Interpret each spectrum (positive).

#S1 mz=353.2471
[81.0704,7.8] "C6H9+"; [95.0860,8.9] "C7H11+"; [157.1010,13.3] "C12H13+ loss of C12H20O2"; [159.1169,8.6] "C12H15+ loss of C12H18O2"; [197.1326,9.3] "C15H17+ loss of C9H16O2"; [211.1479,18.5] "C16H19+ loss of C8H14O2"; [252.1869,7.7] "C19H24+•"; [293.2258,8.4] "C22H29+ loss of C2H4O2"; [335.2366,31.1] "C24H31O+ loss of H2O"; [353.2470,100.0] "C24H33O2+ (precursor)"
ID: Composition C24H33O2+; not identified further. Likely class: Steroids and steroid derivatives. Observed at 3.9 min.

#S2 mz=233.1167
[81.0704,12.9] "C6H9+ loss of C8H8O3"; [97.0651,8.4] "C6H9O+ loss of C8H8O2"; [109.0651,9.5] "C7H9O+ loss of C7H8O2"; [127.0754,8.5] "C7H11O2+ loss of C7H6O"; [137.0596,57.7] "C8H9O2+ loss of C6H8O"; [177.0909,16.2] "C11H13O2+ loss of C3H4O"; [189.0908,100.0] "C12H13O2+ loss of C2H4O"; [191.1064,19.6] "C12H15O2+ loss of C2H2O"; [215.1065,74.5] "C14H15O2+ loss of H2O"; [233.1170,69.9] "C14H17O3+ (precursor)"
ID: Composition C14H17O3+; not identified further. Observed at 3.9 min.

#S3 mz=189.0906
[105.0703,4.9] "C8H9+ loss of C4H4O2"; [133.1012,7.2] "C10H13+ loss of C2O2"; [143.0854,8.8] "C11H11+ loss of CH2O2"; [145.1010,8.1] "C11H13+ loss of CO2"; [147.1164,10.1]; [161.0959,13.7] "C11H13O+ loss of CO"; [162.0552,7.3]; [171.1165,5.3]; [174.0673,16.1] "C11H10O2+•"; [189.0909,100.0] "C12H13O2+ (precursor)"
ID: Composition C12H13O2+; not identified further. Co-elutes with S2, which gives this ion as a fragment: possibly formed in the source. Observed at 3.9 min.

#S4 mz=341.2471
[93.0703,8.6] "C7H9+"; [95.0857,8.9] "C7H11+"; [107.0858,9.6] "C8H11+"; [119.0855,8.9] "C9H11+"; [133.1008,8.6] "C10H13+"; [159.1165,13.2] "C12H15+ loss of C11H18O2"; [213.1634,12.5] "C16H21+ loss of C7H12O2"; [281.2257,14.3] "C21H29+ loss of C2H4O2"; [323.2364,9.7] "C23H31O+ loss of H2O"; [341.2470,100.0] "C23H33O2+ (precursor)"
ID: Composition C23H33O2+; not identified further. Likely class: Steroids and steroid derivatives. Observed at 3.9 min.

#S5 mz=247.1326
[99.0444,55.0] "C5H7O2+ loss of C10H12O"; [119.0857,22.0] "C9H11+ loss of C6H8O3"; [133.0647,21.5] "C9H9O+ loss of C6H10O2"; [145.0646,28.3] "C10H9O+ loss of C5H10O2"; [159.1166,37.0] "C12H15+ loss of C3H4O3"; [185.0960,34.1] "C13H13O+ loss of C2H6O2"; [187.1116,77.7] "C13H15O+ loss of C2H4O2"; [201.1272,61.4] "C14H17O+ loss of CH2O2"; [229.1221,100.0] "C15H17O2+ loss of H2O"; [247.1325,55.8] "C15H19O3+ (precursor)"
ID: Composition C15H19O3+; not identified further. Observed at 3.9 min.

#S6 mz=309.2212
[81.0706,7.8] "C6H9+"; [95.0861,8.1] "C7H11+"; [157.1013,7.7] "C12H13+ loss of C10H16O"; [159.1171,9.6] "C12H15+ loss of C10H14O"; [251.1786,13.8] "C19H23+ loss of C3H6O"; [253.1948,9.9] "C19H25+ loss of C3H4O"; [255.1752,8.5] "C18H23O+ loss of C4H6"; [281.2263,17.4] "C21H29+ loss of CO"; [291.2139,15.0]; [309.2220,100.0] "C22H29O+ (precursor)"
ID: Composition C22H29O+; not identified further. Observed at 4.0 min.

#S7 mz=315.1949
[95.0859,11.1] "C7H11+"; [133.1010,11.6] "C10H13+ loss of C10H14O3"; [145.1011,21.4] "C11H13+ loss of C9H14O3"; [147.0804,45.0] "C10H11O+ loss of C10H16O2"; [157.1011,13.3] "C12H13+ loss of C8H14O3"; [175.1116,66.7] "C12H15O+ loss of C8H12O2"; [251.1791,37.4] "C19H23+ loss of CH2O2 + H2O"; [269.1896,92.2] "C19H25O+ loss of CH2O2"; [297.1843,28.2] "C20H25O2+ loss of H2O"; [315.1953,100.0] "C20H27O3+ (precursor)"
ID: Composition C20H27O3+; not identified further. Observed at 4.0 min.

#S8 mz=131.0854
[72.9377,6.7]; [87.0045,5.1]; [91.0546,61.0] "C7H7+ loss of C3H4"; [103.0545,6.4] "C8H7+ loss of C2H4"; [113.9638,5.8]; [116.0624,10.6] "C9H8+•"; [122.0194,7.0]; [125.9610,8.0]; [129.0699,12.4]; [131.0855,100.0] "C10H11+ (precursor)"
ID: Composition C10H11+; not identified further. Observed at 4.0 min.

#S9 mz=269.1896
[95.0860,7.0] "C7H11+ loss of C12H14O"; [175.1116,16.4] "C12H15O+ loss of C7H10"; [181.1011,6.1] "C14H13+ loss of C5H12O"; [189.1271,7.5] "C13H17O+ loss of C6H8"; [195.1169,8.8] "C15H15+ loss of C4H10O"; [209.1324,7.1] "C16H17+ loss of C3H8O"; [213.1270,5.8] "C15H17O+ loss of C4H8"; [223.1478,4.8] "C17H19+ loss of C2H6O"; [251.1792,23.7] "C19H23+ loss of H2O"; [269.1897,100.0] "C19H25O+ (precursor)"
ID: Composition C19H25O+; not identified further. Observed at 4.0 min.

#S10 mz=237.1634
[91.0546,16.0] "C7H7+ loss of C11H14"; [95.0862,13.2] "C7H11+ loss of C11H10"; [117.0702,11.5] "C9H9+ loss of C9H12"; [119.0855,19.1] "C9H11+ loss of C9H10"; [131.0855,95.0] "C10H11+ loss of C8H10"; [133.1013,15.9] "C10H13+ loss of C8H8"; [145.1009,19.1] "C11H13+ loss of C7H8"; [181.1008,45.1] "C14H13+ loss of C4H8"; [195.1160,17.7]; [237.1646,100.0] "C18H21+ (precursor)"
ID: Composition C18H21+; not identified further. Observed at 4.0 min.

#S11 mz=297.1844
[131.0854,30.8] "C10H11+ loss of C10H14O2"; [133.1015,19.0] "C10H13+ loss of C10H12O2"; [145.1011,48.9] "C11H13+ loss of C9H12O2"; [157.1012,16.4] "C12H13+ loss of C8H12O2"; [195.1167,15.3] "C15H15+ loss of C5H10O2"; [209.1320,18.2] "C16H17+ loss of C4H8O2"; [239.1790,24.2] "C18H23+ loss of C2H2O2"; [251.1792,42.0] "C19H23+ loss of CH2O2"; [279.2100,14.6]; [297.1845,100.0] "C20H25O2+ (precursor)"
ID: Composition C20H25O2+; not identified further. Likely class: Prenol lipids. Possibly an in-source product of S7. Observed at 4.0 min.

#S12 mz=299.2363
[121.1013,15.9] "C9H13+ loss of C12H18O"; [135.1167,12.9] "C10H15+ loss of C11H16O"; [145.1011,13.4] "C11H13+ loss of C10H18O"; [147.1166,13.8] "C11H15+ loss of C10H16O"; [159.1167,13.4] "C12H15+ loss of C9H16O"; [161.1324,12.2] "C12H17+ loss of C9H14O"; [201.1637,14.4] "C15H21+ loss of C6H10O"; [271.2419,13.0]; [281.2260,58.3] "C21H29+ loss of H2O"; [299.2357,100.0] "C21H31O+ (precursor)"
ID: Neutral formula C21H32O2 ([M+H-H2O]+); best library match pregnenolone, SMILES CC(=O)C1CCC2C3CC=C4CC(O)CCC4(C)C3CCC12C. Class: Lipids and lipid-like molecules / Steroids and steroid derivatives. Observed at 4.0 min.

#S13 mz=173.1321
[91.0546,3.3] "C7H7+ loss of C6H10"; [93.0702,3.3] "C7H9+ loss of C6H8"; [117.0702,7.4] "C9H9+ loss of C4H8"; [119.0857,4.5] "C9H11+ loss of C4H6"; [122.0193,3.7]; [131.0855,24.8] "C10H11+ loss of C3H6"; [145.1010,13.8] "C11H13+ loss of C2H4"; [150.0143,6.7]; [158.1090,11.3] "C12H14+•"; [173.1324,100.0] "C13H17+ (precursor)"
ID: Composition C13H17+; not identified further. Observed at 4.0 min.
Chance of each structure: 10% 4,6,7-trimethyl-1,2,3,4-tetrahydronaphthalen-1-ol, Cc1cc2c(cc1C)C(O)CCC2C as [M+H-H2O]+ | 4% 2,2,4,7-tetramethyl-1,3-dihydroinden-1-ol, Cc1ccc(C)c2c1CC(C)(C)C2O as [M+H-H2O]+ | 3% 1,1,6-Trimethyl-1,2-dihydronaphthalene, Cc1ccc2c(c1)C=CCC2(C)C as [M+H]+ | 83% none of these

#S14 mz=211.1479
[56.9656,8.5]; [81.0704,17.2] "C6H9+ loss of C10H10"; [105.0700,8.8] "C8H9+ loss of C8H10"; [119.0858,12.8] "C9H11+ loss of C7H8"; [123.1172,8.9] "C9H15+ loss of C7H4"; [147.1166,23.1] "C11H15+ loss of C5H4"; [155.0854,17.6] "C12H11+ loss of C4H8"; [169.1008,26.6] "C13H13+ loss of C3H6"; [183.1166,11.5] "C14H15+ loss of C2H4"; [211.1481,100.0] "C16H19+ (precursor)"
ID: Composition C16H19+; not identified further. Observed at 4.0 min.

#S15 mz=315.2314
[121.1013,25.9] "C9H13+ loss of C12H18O2"; [135.1168,21.8] "C10H15+ loss of C11H16O2"; [145.1010,23.4] "C11H13+ loss of C10H18O2"; [147.0803,26.2] "C10H11O+ loss of C11H20O"; [147.1167,75.4] "C11H15+ loss of C10H16O2"; [149.1325,26.6] "C11H17+ loss of C10H14O2"; [161.1323,90.6] "C12H17+ loss of C9H14O2"; [241.1949,100.0] "C18H25+ loss of C3H6O2"; [269.1898,30.2] "C19H25O+ loss of C2H6O"; [315.2319,87.9] "C21H31O2+ (precursor)"
ID: Composition C21H31O2+; not identified further. Observed at 4.0 min.

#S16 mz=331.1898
[95.0858,26.9] "C7H11+"; [107.0859,23.8] "C8H11+"; [109.1015,35.9] "C8H13+"; [147.1167,25.2] "C11H15+ loss of C9H12O4"; [161.1322,34.2] "C12H17+ loss of C8H10O4"; [211.1117,24.1] "C15H15O+ loss of C5H12O3"; [267.1745,77.8] "C19H23O+ loss of CH2O2 + H2O"; [285.1840,54.3] "C19H25O2+ loss of CH2O2"; [313.1794,27.1] "C20H25O3+ loss of H2O"; [331.1895,100.0] "C20H27O4+ (precursor)"
ID: Composition C20H27O4+; not identified further. Observed at 4.0 min.

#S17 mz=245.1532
[81.0703,8.4] "C6H9+ loss of C10H12O2"; [143.0856,8.0] "C11H11+ loss of C5H10O2"; [149.0961,47.9] "C10H13O+ loss of C6H8O"; [171.1169,38.6] "C13H15+ loss of C3H6O2"; [199.1479,19.6] "C15H19+ loss of CH2O2"; [201.1272,68.0] "C14H17O+ loss of C2H4O"; [203.1427,18.1] "C14H19O+ loss of C2H2O"; [210.1092,25.9]; [227.1426,30.6] "C16H19O+ loss of H2O"; [245.1531,100.0] "C16H21O2+ (precursor)"
ID: Composition C16H21O2+; not identified further. Observed at 4.0 min.

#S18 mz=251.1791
[167.0853,27.5] "C13H11+ loss of C6H12"; [179.0848,2.4]; [180.0932,2.3]; [181.1011,6.4] "C14H13+ loss of C5H10"; [193.1013,3.7] "C15H13+ loss of C4H10"; [195.1169,2.4]; [208.1246,8.7] "C16H16+•"; [209.1322,78.8] "C16H17+ loss of C3H6"; [210.1355,6.0]; [251.1792,100.0] "C19H23+ (precursor)"
ID: Composition C19H23+; not identified further. Observed at 4.1 min.

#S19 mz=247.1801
[55.0550,5.2] "C4H7+ loss of C11H16N2O"; [83.0862,12.9] "C6H11+ loss of C9H12N2O"; [121.0887,7.0]; [122.0966,100.0] "C8H12N+ loss of C7H11NO"; [124.0871,5.8]; [126.0915,15.4] "C7H12NO+ loss of C8H11N"; [187.1116,8.1] "C13H15O+ loss of C2H8N2"; [201.1286,4.3]; [229.1217,6.6]; [247.1814,35.0] "C15H23N2O+ (precursor)"
ID: Composition C15H23N2O+; not identified further. Observed at 4.1 min.

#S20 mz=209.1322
[56.9655,4.9]; [153.0697,2.6] "C12H9+ loss of C4H8"; [165.0699,5.2] "C13H9+ loss of C3H8"; [167.0854,49.7] "C13H11+ loss of C3H6"; [168.0887,3.1]; [179.0855,5.8] "C14H11+ loss of C2H6"; [180.0931,9.1] "C14H12+•"; [181.1010,13.2] "C14H13+ loss of C2H4"; [194.1091,10.4] "C15H14+•"; [209.1324,100.0] "C16H17+ (precursor)"
ID: Composition C16H17+; not identified further. Observed at 4.1 min.

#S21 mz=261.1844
[121.1013,6.9] "C9H13+ loss of C8H12O2"; [133.1013,15.3] "C10H13+ loss of C7H12O2"; [145.1012,12.5] "C11H13+ loss of C6H12O2"; [159.1167,38.9] "C12H15+ loss of C5H10O2"; [173.1328,7.3] "C13H17+ loss of C4H8O2"; [215.1793,100.0] "C16H23+ loss of CH2O2"; [216.1830,7.3]; [243.1381,9.3]; [243.1738,10.7] "C17H23O+ loss of H2O"; [261.1850,49.5] "C17H25O2+ (precursor)"
ID: Likely formula C17H24O2 ([M+H]+, ion C17H25O2+). Observed at 4.1 min.

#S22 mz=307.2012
[55.0550,2.1]; [83.0860,4.8] "C6H11+"; [122.0966,35.1] "C8H12N+ loss of C9H15NO3"; [126.0915,7.5] "C7H12NO+ loss of C10H15NO2"; [164.1069,10.7] "C10H14NO+ loss of C7H13NO2"; [182.1175,100.0] "C10H16NO2+ loss of C7H11NO"; [183.1210,4.8]; [247.1802,18.6] "C15H23N2O+ loss of C2H4O2"; [289.1907,1.8]; [307.2017,8.9] "C17H27N2O3+ (precursor)"
ID: Tentative composition C17H27N2O3+. Observed at 4.1 min.

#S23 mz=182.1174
[55.0185,2.5]; [108.0809,3.0]; [121.1013,2.2]; [122.0965,100.0] "C8H12N+ loss of C2H4O2"; [123.0999,6.2]; [136.0757,5.5] "C8H10NO+ loss of C2H6O"; [137.0596,2.1]; [164.0702,5.8]; [164.1068,10.5] "C10H14NO+ loss of H2O"; [182.1177,44.7] "C10H16NO2+ (precursor)"
ID: Composition C10H16NO2+; not identified further. Observed at 4.1 min.

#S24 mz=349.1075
[121.1018,1.9] "C9H13+"; [147.1163,2.0] "C11H15+"; [187.1114,2.3] "C13H15O+ loss of C3H7NaO4S"; [229.1209,3.0] "C13H18NaO2+ loss of C3H4O3S"; [247.1320,4.0] "C15H19O3+ loss of CH3NaO2S"; [269.1141,13.4] "C15H18NaO3+ loss of CH4O2S"; [285.1855,3.6]; [303.1957,2.9]; [331.1903,5.3]; [349.1074,100.0] "C16H22NaO5S+ (precursor)"
ID: Likely formula C16H22O5S ([M+Na]+, ion C16H22NaO5S+). Observed at 4.1 min.

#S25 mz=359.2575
[95.0860,22.9] "C7H11+"; [121.1016,32.5] "C9H13+"; [133.1012,24.5] "C10H13+"; [147.1169,28.1] "C11H15+"; [159.1166,52.9] "C12H15+"; [161.1326,27.0] "C12H17+ loss of C11H18O3"; [173.1316,28.0] "C13H17+ loss of C10H18O3"; [323.2361,29.7] "C23H31O+ loss of 2 H2O"; [341.2472,100.0] "C23H33O2+ loss of H2O"; [359.2575,50.8] "C23H35O3+ (precursor)"
ID: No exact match. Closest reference: Muricholic acid, CC(CCC(=O)O)C1CCC2C3C(O)C(O)C4CC(O)CCC4(C)C3CCC12C ([M+H-2H2O]+ 373.2737), shifted by -14.0157 (-CH2). 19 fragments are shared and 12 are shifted. That gives C23H35O3+. Treat the relationship as a lead only. Observed at 4.1 min.

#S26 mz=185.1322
[84.9603,19.2]; [105.0701,5.7] "C8H9+ loss of C6H8"; [127.0058,4.8]; [129.0701,12.8] "C10H9+ loss of C4H8"; [142.0786,7.7] "C11H10+•"; [143.0858,29.0] "C11H11+ loss of C3H6"; [157.1013,23.3] "C12H13+ loss of C2H4"; [163.1152,9.1]; [170.1092,12.2] "C13H14+•"; [185.1324,100.0] "C14H17+ (precursor)"
ID: Composition C14H17+; not identified further. Observed at 4.2 min.

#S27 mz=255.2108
[81.0705,15.2] "C6H9+ loss of C13H18"; [93.0704,17.2] "C7H9+ loss of C12H18"; [95.0861,15.4] "C7H11+ loss of C12H16"; [105.0699,16.6] "C8H9+ loss of C11H18"; [109.1019,17.2] "C8H13+ loss of C11H14"; [145.1013,20.4] "C11H13+ loss of C8H14"; [157.1017,15.1] "C12H13+ loss of C7H14"; [159.1171,25.3] "C12H15+ loss of C7H12"; [223.1153,15.9]; [255.2109,100.0] "C19H27+ (precursor)"
ID: Composition C19H27+; not identified further. Observed at 4.2 min.

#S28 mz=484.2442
[135.1173,5.9] "C10H15+"; [152.0708,9.3] "C8H10NO2+"; [166.0856,6.5] "C9H12NO2+"; [180.1014,23.5] "C10H14NO2+"; [271.1441,7.2] "C16H19N2O2+"; [287.1385,6.2] "C16H19N2O3+ loss of C10H15NO3"; [303.1703,8.5] "C17H23N2O3+ loss of C9H11NO3"; [331.1646,23.1] "C18H23N2O4+ loss of C8H11NO2"; [359.1602,100.0] "C19H23N2O5+ loss of C7H11NO"; [360.1625,10.3]
ID: Likely formula C26H33N3O6 ([M+H]+, ion C26H34N3O6+). Likely class: Tetrapyrroles and derivatives. Observed at 4.2 min.

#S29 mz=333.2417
[107.0859,11.7] "C8H11+"; [121.1013,12.5] "C9H13+"; [135.1167,11.7] "C10H15+ loss of C11H18O3"; [149.1328,16.3] "C11H17+ loss of C10H16O3"; [159.1164,14.7] "C12H15+ loss of C9H18O3"; [269.1895,18.0] "C19H25O+ loss of C2H8O2"; [287.2007,11.8] "C19H27O2+ loss of C2H6O"; [297.2204,15.8] "C21H29O+ loss of 2 H2O"; [315.2319,12.5] "C21H31O2+ loss of H2O"; [333.2422,100.0] "C21H33O3+ (precursor)"
ID: Likely formula C21H32O3 ([M+H]+, ion C21H33O3+). Observed at 4.2 min.
Chance of each structure for C21H32O3 [M+H]+: 26% Alfaxalone, CC(=O)C1CCC2C3CCC4CC(O)CCC4(C)C3C(=O)CC12C | 10% CC(=O)C1=CC(O)C2C3CCC4CC(O)CCC4(C)C3CCC12C | 7% CC(=O)C12OC1CC1C3CCC4CC(O)CCC4(C)C3CCC12C | 5% 5beta-dihydrodeoxycorticosterone, CC12CCC(=O)CC1CCC1C2CCC2(C)C(C(=O)CO)CCC12 | 52% none of these

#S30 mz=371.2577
[95.0859,20.0] "C7H11+"; [145.1010,21.1] "C11H13+"; [147.1167,16.3] "C11H15+"; [157.1010,22.2] "C12H13+"; [159.1167,32.3] "C12H15+"; [211.1479,20.2] "C16H19+ loss of C8H16O3"; [335.2365,27.7] "C24H31O+ loss of 2 H2O"; [353.2471,100.0] "C24H33O2+ loss of H2O"; [354.2499,18.3]; [371.2575,98.2] "C24H35O3+ (precursor)"
ID: Composition C24H35O3+; not identified further. Likely class: Steroids and steroid derivatives. Observed at 4.2 min.

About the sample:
Organism: Rattus norvegicus
Mass spectrometer: Q Exactive
Sample metadata: strain: Sprague Dawley; method: C18 reverse phase, positive mode, Q Exactive; latitude and longitude as deposited: 42.06 N, 87.67 W; extract: methanol-water methanol-water (1:1); material: feces; time: time point 2; treatment: prebiotic diet (GOS and polydextrose)
Dataset: ONR Primary - Stool and Plasma
